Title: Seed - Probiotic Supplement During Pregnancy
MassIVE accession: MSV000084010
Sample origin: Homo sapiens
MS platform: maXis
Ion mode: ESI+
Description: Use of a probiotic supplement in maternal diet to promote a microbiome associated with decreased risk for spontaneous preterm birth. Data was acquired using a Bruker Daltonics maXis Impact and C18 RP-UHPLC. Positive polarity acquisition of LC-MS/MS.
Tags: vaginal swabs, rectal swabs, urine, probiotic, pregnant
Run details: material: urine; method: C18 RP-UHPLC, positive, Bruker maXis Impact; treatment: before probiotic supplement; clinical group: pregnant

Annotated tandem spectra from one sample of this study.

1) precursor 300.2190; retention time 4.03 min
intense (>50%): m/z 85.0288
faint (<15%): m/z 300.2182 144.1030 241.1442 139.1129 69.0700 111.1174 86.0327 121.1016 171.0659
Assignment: Level 3: CAR 9:1 | C16H29NO4 | [M+H]+.
Peaks: 300.2182 C16H30NO4+ (precursor) | 241.1442 C13H21O4+ | 144.1030 C7H14NO2+ | 139.1129 C9H15O+ | 111.1174 C8H15+ | 85.0288 C4H5O2+ | 69.0700 C5H9+

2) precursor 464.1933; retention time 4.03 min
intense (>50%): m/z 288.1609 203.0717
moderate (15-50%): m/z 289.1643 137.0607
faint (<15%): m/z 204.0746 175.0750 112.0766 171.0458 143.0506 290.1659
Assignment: C23H30NO9+; most likely C23H29NO9 as [M+H]+. No structure assigned. Likely class: Organooxygen compounds. Confidence 0.96.
Peaks: 288.1609 C17H22NO3+ | 203.0717 C12H11O3+ | 175.0750 C11H11O2+ | 137.0607 C8H9O2+
Chance of each structure for C23H29NO9 [M+H]+: COc1cc(C=CC=CC(=O)N2CCCCC2)ccc1OC1OC(C(=O)O)C(O)C(O)C1O (in silico) (21%) | COc1ccc(C=CC=CC(=O)N2CCCCC2)cc1OC1OC(C(=O)O)C(O)C(O)C1O (in silico) (3%) | something else (76%)

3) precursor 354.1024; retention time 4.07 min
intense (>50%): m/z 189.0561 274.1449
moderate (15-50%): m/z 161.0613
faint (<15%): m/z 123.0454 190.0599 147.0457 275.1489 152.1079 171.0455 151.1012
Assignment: C16H20NO6S+; most likely C16H19NO6S as [M+H]+. No structure assigned. Confidence 1.00.
Peaks: 274.1449 C16H20NO3+ | 189.0561 C11H9O3+ | 171.0455 C11H7O2+ | 161.0613 C10H9O2+ | 152.1079 C9H14NO+ | 147.0457 C9H7O2+ | 123.0454 C7H7O2+
Chance of each structure for C16H19NO6S [M+H]+: O=C(C=CC=Cc1ccc(O)c(OS(=O)(=O)O)c1)N1CCCCC1 (in silico) (8%) | O=C(C=CC=Cc1ccc(OS(=O)(=O)O)c(O)c1)N1CCCCC1 (in silico) (7%) | something else (85%)

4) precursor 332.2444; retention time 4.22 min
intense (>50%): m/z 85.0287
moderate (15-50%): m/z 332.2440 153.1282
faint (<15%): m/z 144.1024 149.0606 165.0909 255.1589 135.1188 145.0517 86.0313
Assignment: Lipid: CAR 10:0;O (C17H33NO5, [M+H]+).
Peaks: 332.2440 C17H34NO5+ (precursor) | 255.1589 C14H23O4+ | 165.0909 C10H13O2+ | 153.1282 C10H17O+ | 149.0606 C9H9O2+ | 145.0517 C6H9O4+ | 144.1024 C7H14NO2+ | 135.1188 C10H15+ | 85.0287 C4H5O2+

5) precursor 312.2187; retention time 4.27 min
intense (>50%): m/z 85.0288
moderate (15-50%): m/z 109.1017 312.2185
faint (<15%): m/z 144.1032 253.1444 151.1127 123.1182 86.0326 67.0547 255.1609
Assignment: acylcarnitine; CAR 10:2; C17H29NO4; [M+H]+.
Peaks: 312.2185 C17H30NO4+ (precursor) | 255.1609 C14H23O4+ | 253.1444 C14H21O4+ | 151.1127 C10H15O+ | 144.1032 C7H14NO2+ | 123.1182 C9H15+ | 109.1017 C8H13+ | 85.0288 C4H5O2+ | 67.0547 C5H7+

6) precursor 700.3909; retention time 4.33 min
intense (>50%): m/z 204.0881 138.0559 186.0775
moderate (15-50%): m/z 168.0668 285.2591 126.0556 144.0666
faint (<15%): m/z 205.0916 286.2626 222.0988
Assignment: Composition C35H58NO13+; not identified further. Likely class: Steroids and steroid derivatives. Confidence 0.92.
Peaks: 285.2591 C21H33+ | 222.0988 C8H16NO6+ | 204.0881 C8H14NO5+ | 186.0775 C8H12NO4+ | 168.0668 C8H10NO3+ | 144.0666 C6H10NO3+ | 138.0559 C7H8NO2+ | 126.0556 C6H8NO2+

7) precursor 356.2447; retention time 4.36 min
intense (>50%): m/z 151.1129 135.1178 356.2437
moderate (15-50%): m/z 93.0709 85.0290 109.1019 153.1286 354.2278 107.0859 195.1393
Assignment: Composition C19H34NO5+; not identified further. Confidence 0.98.
Peaks: 356.2437 C19H34NO5+ (precursor) | 195.1393 C12H19O2+ | 153.1286 C10H17O+ | 151.1129 C10H15O+ | 135.1178 C10H15+ | 109.1019 C8H13+ | 107.0859 C8H11+ | 93.0709 C7H9+ | 85.0290 C4H5O2+

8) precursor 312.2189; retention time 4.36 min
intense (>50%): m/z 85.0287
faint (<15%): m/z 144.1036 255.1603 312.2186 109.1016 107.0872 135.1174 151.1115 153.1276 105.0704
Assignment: Fragments are those of a acylcarnitine. Mass fits CAR 10:2, C17H29NO4, as [M+H]+.
Peaks: 312.2186 C17H30NO4+ (precursor) | 255.1603 C14H23O4+ | 153.1276 C10H17O+ | 151.1115 C10H15O+ | 144.1036 C7H14NO2+ | 135.1174 C10H15+ | 109.1016 C8H13+ | 107.0872 C8H11+ | 105.0704 C8H9+ | 85.0287 C4H5O2+

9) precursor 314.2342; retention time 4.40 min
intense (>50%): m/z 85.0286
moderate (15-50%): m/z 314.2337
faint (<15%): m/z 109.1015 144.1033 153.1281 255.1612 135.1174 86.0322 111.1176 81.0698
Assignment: Level 3: CAR 10:1 | C17H31NO4 | [M+H]+.
Peaks: 314.2337 C17H32NO4+ (precursor) | 255.1612 C14H23O4+ | 153.1281 C10H17O+ | 144.1033 C7H14NO2+ | 135.1174 C10H15+ | 109.1015 C8H13+ | 85.0286 C4H5O2+

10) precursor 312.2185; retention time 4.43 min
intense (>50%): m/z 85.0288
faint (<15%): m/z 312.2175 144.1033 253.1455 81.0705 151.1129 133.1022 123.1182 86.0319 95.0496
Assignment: [M+H]+ of CAR 10:2, C17H29NO4 (rule-based lipid annotation). Double-bond position and branching are not determined.
Peaks: 312.2175 C17H30NO4+ (precursor) | 253.1455 C14H21O4+ | 151.1129 C10H15O+ | 144.1033 C7H14NO2+ | 85.0288 C4H5O2+ | 81.0705 C6H9+

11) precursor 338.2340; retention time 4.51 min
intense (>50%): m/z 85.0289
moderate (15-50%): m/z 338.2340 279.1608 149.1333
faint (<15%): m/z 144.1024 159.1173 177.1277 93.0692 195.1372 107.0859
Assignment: [M+H]+ of CAR 12:3, C19H31NO4 (rule-based lipid annotation). The chain is known only by its carbons and double bonds.
Peaks: 338.2340 C19H32NO4+ (precursor) | 279.1608 C16H23O4+ | 195.1372 C12H19O2+ | 177.1277 C12H17O+ | 159.1173 C12H15+ | 149.1333 C11H17+ | 144.1024 C7H14NO2+ | 107.0859 C8H11+ | 93.0692 C7H9+ | 85.0289 C4H5O2+

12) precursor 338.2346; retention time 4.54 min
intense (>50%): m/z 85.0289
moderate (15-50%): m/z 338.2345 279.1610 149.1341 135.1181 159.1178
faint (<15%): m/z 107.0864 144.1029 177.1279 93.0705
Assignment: CAR 12:3, C19H31NO4, [M+H]+; acylcarnitine by its class-specific fragments.
Peaks: 338.2345 C19H32NO4+ (precursor) | 279.1610 C16H23O4+ | 177.1279 C12H17O+ | 159.1178 C12H15+ | 149.1341 C11H17+ | 144.1029 C7H14NO2+ | 135.1181 C10H15+ | 107.0864 C8H11+ | 93.0705 C7H9+ | 85.0289 C4H5O2+

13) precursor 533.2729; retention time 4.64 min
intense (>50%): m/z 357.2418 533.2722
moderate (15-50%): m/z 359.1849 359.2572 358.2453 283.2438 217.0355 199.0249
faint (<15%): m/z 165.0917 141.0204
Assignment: C27H42NaO9+; most likely C27H42O9 as [M+Na]+. No structure assigned. Likely class: Steroids and steroid derivatives. Confidence 0.93.
Peaks: 533.2722 C27H42NaO9+ (precursor) | 357.2418 C21H34NaO3+ | 283.2438 C21H31+ | 217.0355 C8H9O7+ | 199.0249 C8H7O6+ | 165.0917 C10H13O2+ | 141.0204 C6H5O4+
Chance of each structure for C27H42O9 [M+Na]+: 17alpha-hydroxypregnanolone glucuronide, CC(=O)C1(O)CCC2C3CCC4CC(OC5OC(C(=O)O)C(O)C(O)C5O)CCC4(C)C3CCC21C (18%) | CC12CCC(O)CC1CCC1C2CCC2(C)C(C(=O)COC3OC(C(=O)O)C(O)C(O)C3O)CCC12 (6%) | CC12CCC(OC3OC(C(=O)O)C(O)C(O)C3O)CC1CCC1C2CCC2(C)C(C(=O)CO)CCC12 (4%) | something else (72%)

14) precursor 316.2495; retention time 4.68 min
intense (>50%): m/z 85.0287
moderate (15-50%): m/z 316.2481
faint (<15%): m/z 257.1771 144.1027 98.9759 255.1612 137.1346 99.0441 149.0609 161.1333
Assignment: Lipid: CAR 10:0 (C17H33NO4, [M+H]+).
Peaks: 316.2481 C17H34NO4+ (precursor) | 257.1771 C14H25O4+ | 161.1333 C12H17+ | 149.0609 C9H9O2+ | 144.1027 C7H14NO2+ | 137.1346 C10H17+ | 99.0441 C5H7O2+ | 85.0287 C4H5O2+

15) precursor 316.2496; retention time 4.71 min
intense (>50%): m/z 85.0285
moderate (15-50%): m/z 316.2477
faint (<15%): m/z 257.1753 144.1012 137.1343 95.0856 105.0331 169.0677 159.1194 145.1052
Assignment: acylcarnitine; CAR 10:0; C17H33NO4; [M+H]+.
Peaks: 316.2477 C17H34NO4+ (precursor) | 257.1753 C14H25O4+ | 137.1343 C10H17+ | 105.0331 C7H5O+ | 95.0856 C7H11+ | 85.0285 C4H5O2+

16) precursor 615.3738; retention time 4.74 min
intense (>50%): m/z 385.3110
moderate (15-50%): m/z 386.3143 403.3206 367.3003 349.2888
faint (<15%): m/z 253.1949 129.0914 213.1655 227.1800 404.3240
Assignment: C32H55O11+; most likely C32H54O11 as [M+H]+. No structure assigned. Likely class: Steroids and steroid derivatives. Confidence 0.94.
Peaks: 403.3206 C26H43O3+ | 385.3110 C26H41O2+ | 253.1949 C19H25+ | 227.1800 C17H23+ | 213.1655 C16H21+ | 129.0914 C7H13O2+

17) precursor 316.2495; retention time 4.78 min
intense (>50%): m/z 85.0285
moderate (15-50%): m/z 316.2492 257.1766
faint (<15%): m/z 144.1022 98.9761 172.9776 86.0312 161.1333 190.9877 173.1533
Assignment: Fragments are those of a acylcarnitine. Mass fits CAR 10:0, C17H33NO4, as [M+H]+.
Peaks: 316.2492 C17H34NO4+ (precursor) | 257.1766 C14H25O4+ | 173.1533 C10H21O2+ | 161.1333 C12H17+ | 144.1022 C7H14NO2+ | 85.0285 C4H5O2+

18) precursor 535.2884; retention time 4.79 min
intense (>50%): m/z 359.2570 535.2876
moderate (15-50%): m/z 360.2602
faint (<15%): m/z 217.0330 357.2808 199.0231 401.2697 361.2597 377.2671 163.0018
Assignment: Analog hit: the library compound | CC(CCC(=O)O)C1CCC2C3CCC4CC(OC5OC(C(=O)O)C(O)C(O)C5O)CCC4(C)C3CC(O)C12C | [M+Na]+ | delta -56.0262 | -C3H4O. That gives C27H44O9 ([M+Na]+). Treat the relationship as a lead only.
Peaks: 535.2876 C27H44NaO9+ (precursor) | 359.2570 C21H36NaO3+ | 217.0330 C6H10NaO7+ | 163.0018 C6H4NaO4+

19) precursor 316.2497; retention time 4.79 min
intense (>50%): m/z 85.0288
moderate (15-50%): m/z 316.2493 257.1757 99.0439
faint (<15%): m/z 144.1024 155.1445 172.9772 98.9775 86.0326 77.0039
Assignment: [M+H]+ of CAR 10:0, C17H33NO4 (rule-based lipid annotation).
Peaks: 316.2493 C17H34NO4+ (precursor) | 257.1757 C14H25O4+ | 155.1445 C10H19O+ | 144.1024 C7H14NO2+ | 99.0439 C5H7O2+ | 85.0288 C4H5O2+

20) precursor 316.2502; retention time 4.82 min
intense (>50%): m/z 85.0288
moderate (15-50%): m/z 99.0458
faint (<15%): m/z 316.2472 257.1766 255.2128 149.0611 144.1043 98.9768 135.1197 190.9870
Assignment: CAR 10:0, C17H33NO4, [M+H]+; acylcarnitine by its class-specific fragments.
Peaks: 316.2472 C17H34NO4+ (precursor) | 257.1766 C14H25O4+ | 149.0611 C9H9O2+ | 99.0458 C5H7O2+ | 85.0288 C4H5O2+

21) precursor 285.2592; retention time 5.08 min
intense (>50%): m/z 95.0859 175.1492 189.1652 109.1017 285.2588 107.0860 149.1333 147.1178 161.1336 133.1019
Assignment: Composition C21H33+; not identified further. May be an in-source fragment. Confidence 1.00.
Peaks: 285.2588 C21H33+ (precursor) | 189.1652 C14H21+ | 175.1492 C13H19+ | 161.1336 C12H17+ | 149.1333 C11H17+ | 147.1178 C11H15+ | 133.1019 C10H13+ | 109.1017 C8H13+ | 107.0860 C8H11+ | 95.0859 C7H11+

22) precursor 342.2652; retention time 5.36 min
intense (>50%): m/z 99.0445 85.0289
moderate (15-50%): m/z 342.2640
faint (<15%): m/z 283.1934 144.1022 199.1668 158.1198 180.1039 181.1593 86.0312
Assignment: Fragments are those of a acylcarnitine. Mass fits CAR 12:1, C19H35NO4, as [M+H]+.
Peaks: 342.2640 C19H36NO4+ (precursor) | 283.1934 C16H27O4+ | 181.1593 C12H21O+ | 180.1039 C10H14NO2+ | 158.1198 C8H16NO2+ | 144.1022 C7H14NO2+ | 99.0445 C5H7O2+ | 85.0289 C4H5O2+

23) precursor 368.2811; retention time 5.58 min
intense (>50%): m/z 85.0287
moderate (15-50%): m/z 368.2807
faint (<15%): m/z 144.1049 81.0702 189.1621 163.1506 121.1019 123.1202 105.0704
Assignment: Composition C21H38NO4+; not identified further. Likely class: Fatty Acyls. Confidence 1.00.
Peaks: 368.2807 C21H38NO4+ (precursor) | 121.1019 C9H13+ | 105.0704 C8H9+ | 85.0287 C4H5O2+ | 81.0702 C6H9+

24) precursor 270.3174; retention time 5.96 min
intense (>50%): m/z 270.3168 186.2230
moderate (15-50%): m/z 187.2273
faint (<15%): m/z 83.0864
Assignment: Composition C18H40N+; not identified further. Likely class: Organonitrogen compounds. Confidence 0.99.
Peaks: 270.3168 C18H40N+ (precursor) | 186.2230 C12H28N+ | 83.0864 C6H11+

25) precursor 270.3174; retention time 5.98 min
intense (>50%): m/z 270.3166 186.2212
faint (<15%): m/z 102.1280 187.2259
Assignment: Composition C18H40N+; not identified further. Likely class: Organonitrogen compounds. Confidence 1.00.
Peaks: 270.3166 C18H40N+ (precursor) | 186.2212 C12H28N+ | 102.1280 C6H16N+

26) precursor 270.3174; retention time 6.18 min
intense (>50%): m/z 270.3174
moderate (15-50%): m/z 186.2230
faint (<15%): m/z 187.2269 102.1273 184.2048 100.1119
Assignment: Composition C18H40N+; not identified further. Likely class: Organonitrogen compounds. Confidence 1.00.
Peaks: 270.3174 C18H40N+ (precursor) | 186.2230 C12H28N+ | 102.1273 C6H16N+

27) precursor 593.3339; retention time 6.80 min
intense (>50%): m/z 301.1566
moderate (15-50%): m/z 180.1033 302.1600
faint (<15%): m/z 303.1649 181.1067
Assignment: Composition C33H45N4O6+; not identified further. Likely class: Tetrapyrroles and derivatives. Confidence 1.00.
Peaks: 301.1566 C17H21N2O3+ | 180.1033 C10H14NO2+

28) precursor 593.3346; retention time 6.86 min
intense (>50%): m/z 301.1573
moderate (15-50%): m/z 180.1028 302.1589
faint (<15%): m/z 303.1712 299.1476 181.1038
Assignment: Composition C33H45N4O6+; not identified further. Likely class: Tetrapyrroles and derivatives. Confidence 1.00.
Peaks: 303.1712 C17H23N2O3+ | 301.1573 C17H21N2O3+ | 180.1028 C10H14NO2+
